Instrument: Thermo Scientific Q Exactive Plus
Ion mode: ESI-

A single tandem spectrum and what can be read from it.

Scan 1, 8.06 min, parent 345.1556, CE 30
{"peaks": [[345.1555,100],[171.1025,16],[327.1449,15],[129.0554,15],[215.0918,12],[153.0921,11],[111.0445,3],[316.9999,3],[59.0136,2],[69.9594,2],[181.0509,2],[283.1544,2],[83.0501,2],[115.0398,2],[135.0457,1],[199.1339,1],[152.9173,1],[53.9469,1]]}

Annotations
1 (345.1556): Ion C16H25O8-, likely [M-H]- of C16H26O8; structure open.
Peak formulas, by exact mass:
59.0136: C2H3O2-
83.0501: C5H7O-
111.0445: C6H7O2-
115.0398: C5H7O3-
129.0554: C6H9O3-
135.0457: C8H7O2-
153.0921: C9H13O2-
171.1025: C9H15O3-
181.0509: C9H9O4-
199.1339: C11H19O3-
215.0918: C10H15O5-
283.1544: C15H23O5- (loss of CH2O3)
327.1449: C16H23O7- (loss of H2O)
345.1555: C16H25O8- precursor
